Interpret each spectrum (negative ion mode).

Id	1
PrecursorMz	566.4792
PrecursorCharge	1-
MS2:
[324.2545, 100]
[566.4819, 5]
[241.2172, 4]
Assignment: C34H64NO5-; most likely C34H65NO5 as [M-H]-. No structure assigned. (p = 0.99). Observed at 15.0 min. Energy setting: 21.5.
Possible structures for C34H65NO5 [M-H]- (probability): CC(C)CCCCCCCCCCCC(=O)OC(CCCCCCCCCCCC(C)C)CC(=O)NCC(=O)O: 0.46 | NAGly 15:0/17:0, CCCCCCCCCCCCCCC(=O)OC(CCCCCCCC)CCCCCCCC(=O)NCC(=O)O: 0.08 | none of these: 0.46
Peaks: 324.2545 C19H34NO3- | 566.4819 C34H64NO5- precursor

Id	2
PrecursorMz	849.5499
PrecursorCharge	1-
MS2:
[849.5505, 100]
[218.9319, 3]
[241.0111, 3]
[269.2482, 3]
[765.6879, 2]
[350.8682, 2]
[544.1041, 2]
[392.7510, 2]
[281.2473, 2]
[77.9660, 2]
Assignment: Level 3: PI 17:0_18:1 | C44H83O13P | [M-H]-. Observed at 15.0 min. Energy setting: 21.5.
Peaks: 241.0111 C6H10O8P- | 269.2482 C17H33O2- | 849.5505 C44H82O13P- precursor

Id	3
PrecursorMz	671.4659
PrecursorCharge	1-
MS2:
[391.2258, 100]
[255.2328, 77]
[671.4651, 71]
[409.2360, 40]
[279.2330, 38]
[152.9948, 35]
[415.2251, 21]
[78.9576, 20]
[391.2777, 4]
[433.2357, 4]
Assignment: Head-group and chain ions give phosphatidic acid: PA 16:0_18:2, C37H69O8P, [M-H]-. Observed at 15.1 min. Energy setting: 21.5.
Peaks: 255.2328 C16H31O2- | 279.2330 C18H31O2- | 391.2258 C19H36O6P- | 409.2360 C19H38O7P- | 415.2251 C21H36O6P- | 433.2357 C21H38O7P- | 671.4651 C37H68O8P- precursor

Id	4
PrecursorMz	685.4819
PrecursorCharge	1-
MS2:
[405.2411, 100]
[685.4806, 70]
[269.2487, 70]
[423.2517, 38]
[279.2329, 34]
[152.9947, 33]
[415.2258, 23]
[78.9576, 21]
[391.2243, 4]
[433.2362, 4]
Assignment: Head-group and chain ions give phosphatidic acid: PA 17:0_18:2, C38H71O8P, [M-H]-. Observed at 15.2 min. Energy setting: 21.5.
Peaks: 269.2487 C17H33O2- | 279.2329 C18H31O2- | 391.2243 C19H36O6P- | 405.2411 C20H38O6P- | 415.2258 C21H36O6P- | 423.2517 C20H40O7P- | 685.4806 C38H70O8P- precursor

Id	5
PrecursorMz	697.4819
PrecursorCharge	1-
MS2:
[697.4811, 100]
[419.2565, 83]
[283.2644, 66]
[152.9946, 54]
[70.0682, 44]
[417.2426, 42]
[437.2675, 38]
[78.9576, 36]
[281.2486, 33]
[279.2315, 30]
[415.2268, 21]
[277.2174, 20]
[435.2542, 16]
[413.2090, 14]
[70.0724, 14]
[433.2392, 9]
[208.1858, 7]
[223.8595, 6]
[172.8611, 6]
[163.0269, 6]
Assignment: Lipid: PA 36:3 (C39H71O8P, [M-H]-). Observed at 15.2 min. Energy setting: 21.5.
Peaks: 277.2174 C18H29O2- | 281.2486 C18H33O2- | 283.2644 C18H35O2- | 413.2090 C21H34O6P- | 419.2565 C21H40O6P- | 437.2675 C21H42O7P- | 697.4811 C39H70O8P- precursor

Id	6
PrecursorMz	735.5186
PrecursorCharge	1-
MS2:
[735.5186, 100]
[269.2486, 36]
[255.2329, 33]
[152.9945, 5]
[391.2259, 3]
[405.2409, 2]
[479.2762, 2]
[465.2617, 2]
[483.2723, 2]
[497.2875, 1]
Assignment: PG 16:0_17:0, C39H77O10P, [M-H]-; phosphatidylglycerol (or its isomer BMP) by its class-specific fragments. Observed at 15.2 min. Energy setting: 21.5.
Peaks: 255.2329 C16H31O2- | 269.2486 C17H33O2- | 391.2259 C19H36O6P- | 405.2409 C20H38O6P- | 465.2617 C22H42O8P- | 483.2723 C22H44O9P- | 735.5186 C39H76O10P- precursor

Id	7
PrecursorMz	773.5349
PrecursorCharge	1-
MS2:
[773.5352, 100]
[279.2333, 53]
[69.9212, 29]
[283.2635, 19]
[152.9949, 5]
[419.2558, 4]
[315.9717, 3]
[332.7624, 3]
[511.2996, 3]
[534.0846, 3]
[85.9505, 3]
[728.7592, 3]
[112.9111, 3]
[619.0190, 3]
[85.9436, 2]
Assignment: Level 3: PG 18:0_18:2 | C42H79O10P | [M-H]-. Double-bond positions are not determined. Observed at 15.3 min. Energy setting: 21.5.
Peaks: 152.9949 C3H6O5P- | 279.2333 C18H31O2- | 283.2635 C18H35O2- | 419.2558 C21H40O6P- | 773.5352 C42H78O10P- precursor

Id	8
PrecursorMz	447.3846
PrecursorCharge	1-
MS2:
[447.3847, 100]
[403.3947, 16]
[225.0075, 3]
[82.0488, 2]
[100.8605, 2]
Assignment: The ion is C29H51O3-. (p = 0.98). Observed at 15.3 min. Energy setting: 21.5.
Peaks: 403.3947 C28H51O- (loss of CO2) | 447.3847 C29H51O3- precursor

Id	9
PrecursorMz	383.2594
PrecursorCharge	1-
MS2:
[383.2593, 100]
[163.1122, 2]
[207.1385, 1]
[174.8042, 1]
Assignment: The ion is C25H35O3-. (p = 0.96). Observed at 15.3 min. Energy setting: 21.5.
Peaks: 163.1122 C11H15O- | 207.1385 C13H19O2- | 383.2593 C25H35O3- precursor

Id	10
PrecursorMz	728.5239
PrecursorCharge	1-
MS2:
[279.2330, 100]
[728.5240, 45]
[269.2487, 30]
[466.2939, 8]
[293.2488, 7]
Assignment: phosphatidylethanolamine; PE 17:0_18:2; C40H76NO8P; [M-H]-. Observed at 15.3 min. Energy setting: 21.5.
Peaks: 269.2487 C17H33O2- | 279.2330 C18H31O2- | 293.2488 C19H33O2- | 466.2939 C22H45NO7P- | 728.5240 C40H75NO8P- precursor

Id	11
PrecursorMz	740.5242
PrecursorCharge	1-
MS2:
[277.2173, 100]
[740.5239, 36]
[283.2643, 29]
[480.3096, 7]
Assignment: phosphatidylethanolamine; PE 18:0_18:3; C41H76NO8P; [M-H]-. Observed at 15.5 min. Energy setting: 21.5.
Peaks: 277.2173 C18H29O2- | 283.2643 C18H35O2- | 480.3096 C23H47NO7P- | 740.5239 C41H75NO8P- precursor

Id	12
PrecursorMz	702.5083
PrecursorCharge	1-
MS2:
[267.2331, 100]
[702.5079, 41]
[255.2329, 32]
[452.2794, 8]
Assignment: phosphatidylethanolamine; PE 16:0_17:1; C38H74NO8P; [M-H]-. Observed at 15.5 min. Energy setting: 21.5.
Peaks: 255.2329 C16H31O2- | 267.2331 C17H31O2- | 452.2794 C21H43NO7P- | 702.5079 C38H73NO8P- precursor

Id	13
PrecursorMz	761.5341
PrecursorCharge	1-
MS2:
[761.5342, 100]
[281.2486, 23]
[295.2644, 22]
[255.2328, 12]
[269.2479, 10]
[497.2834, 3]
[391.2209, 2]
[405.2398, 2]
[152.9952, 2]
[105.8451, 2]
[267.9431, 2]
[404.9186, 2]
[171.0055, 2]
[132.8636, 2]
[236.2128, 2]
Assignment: PG 35:1, C41H79O10P, [M-H]-; phosphatidylglycerol (or its isomer BMP) by its class-specific fragments. Only the total of carbons and double bonds is known. Observed at 15.6 min. Energy setting: 21.5.
Peaks: 152.9952 C3H6O5P- | 171.0055 C3H8O6P- | 255.2328 C16H31O2- | 269.2479 C17H33O2- | 281.2486 C18H33O2- | 295.2644 C19H35O2- | 761.5342 C41H78O10P- precursor

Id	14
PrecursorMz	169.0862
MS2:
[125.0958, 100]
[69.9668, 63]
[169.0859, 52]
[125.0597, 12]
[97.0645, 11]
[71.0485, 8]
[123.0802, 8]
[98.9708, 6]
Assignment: No annotation. Observed at 15.6 min. Energy setting: 21.5.

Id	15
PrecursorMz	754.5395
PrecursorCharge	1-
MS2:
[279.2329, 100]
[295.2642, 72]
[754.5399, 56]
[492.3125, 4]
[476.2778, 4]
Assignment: phosphatidylethanolamine; PE 18:2_19:1; C42H78NO8P; [M-H]-. Observed at 15.6 min. Energy setting: 21.5.
Peaks: 279.2329 C18H31O2- | 295.2642 C19H35O2- | 754.5399 C42H77NO8P- precursor

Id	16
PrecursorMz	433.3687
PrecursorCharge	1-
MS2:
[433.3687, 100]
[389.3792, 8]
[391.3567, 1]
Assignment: C28H49O3-; most likely C28H50O3 as [M-H]-. No structure assigned. Class: Pyrans. (p = 1.00). Observed at 15.9 min. Energy setting: 21.5.
Possible structures for C28H50O3 [M-H]- (probability): 4-hydroxy-6-tricosylpyran-2-one, CCCCCCCCCCCCCCCCCCCCCCCc1cc(O)cc(=O)o1: 0.49 | none of these: 0.51
Peaks: 389.3792 C27H49O- (loss of CO2) | 433.3687 C28H49O3- precursor

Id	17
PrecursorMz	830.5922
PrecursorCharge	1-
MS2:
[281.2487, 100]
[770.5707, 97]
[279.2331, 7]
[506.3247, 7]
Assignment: phosphatidylcholine; PC 18:1_18:1; C44H84NO8P; [M+HCOO]-. Observed at 15.9 min. Energy setting: 21.5.
Peaks: 279.2331 C18H31O2- | 281.2487 C18H33O2- | 506.3247 C25H49NO7P- | 770.5707 C43H81NO8P- (loss of C2H4O2)

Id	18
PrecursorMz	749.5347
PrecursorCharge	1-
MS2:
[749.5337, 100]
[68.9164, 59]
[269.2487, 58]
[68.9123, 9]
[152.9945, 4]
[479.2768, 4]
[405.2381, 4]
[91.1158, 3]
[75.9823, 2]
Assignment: Level 3: PG 17:0_17:0 | C40H79O10P | [M-H]-. Observed at 15.9 min. Energy setting: 21.5.
Peaks: 269.2487 C17H33O2- | 479.2768 C23H44O8P- | 749.5337 C40H78O10P- precursor

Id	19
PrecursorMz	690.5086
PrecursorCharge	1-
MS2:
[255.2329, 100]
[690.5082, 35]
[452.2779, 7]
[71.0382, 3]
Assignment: [M-H]- of PE 16:0_16:0, C37H74NO8P (rule-based lipid annotation). Observed at 15.9 min. Energy setting: 21.5.
Peaks: 255.2329 C16H31O2- | 452.2779 C21H43NO7P- | 690.5082 C37H73NO8P- precursor

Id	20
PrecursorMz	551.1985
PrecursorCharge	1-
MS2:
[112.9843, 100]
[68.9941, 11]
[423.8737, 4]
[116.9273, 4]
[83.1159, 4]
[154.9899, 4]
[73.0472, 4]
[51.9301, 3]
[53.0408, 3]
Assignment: No annotation. Observed at 15.9 min. Energy setting: 21.5.

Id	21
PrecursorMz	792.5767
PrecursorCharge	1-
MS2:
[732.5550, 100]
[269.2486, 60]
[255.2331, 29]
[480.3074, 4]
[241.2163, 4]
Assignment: Level 3: PC 16:0_17:0 | C41H82NO8P | [M+HCOO]-. Observed at 16.1 min. Energy setting: 21.5.
Peaks: 255.2331 C16H31O2- | 269.2486 C17H33O2- | 732.5550 C40H79NO8P- (loss of C2H4O2)

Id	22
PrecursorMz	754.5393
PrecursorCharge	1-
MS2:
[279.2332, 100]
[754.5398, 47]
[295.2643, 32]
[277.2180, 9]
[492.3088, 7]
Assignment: [M-H]- of PE 18:2_19:1, C42H78NO8P (rule-based lipid annotation). Observed at 16.1 min. Energy setting: 21.5.
Peaks: 277.2180 C18H29O2- | 279.2332 C18H31O2- | 295.2643 C19H35O2- | 492.3088 C24H47NO7P- | 754.5398 C42H77NO8P- precursor

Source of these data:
Sample origin: Solanum lycopersicum
MS platform: Thermo Q Exactive Plus Orbitrap
Preparation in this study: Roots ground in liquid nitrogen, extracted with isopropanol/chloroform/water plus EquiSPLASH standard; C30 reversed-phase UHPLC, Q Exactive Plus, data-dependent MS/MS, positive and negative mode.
Treatment: hypoxia (48 h waterlogging)
Material: roots
Method: C30 reversed phase, negative mode
Extract: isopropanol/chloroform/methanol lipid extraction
Strain: Moneymaker
Study: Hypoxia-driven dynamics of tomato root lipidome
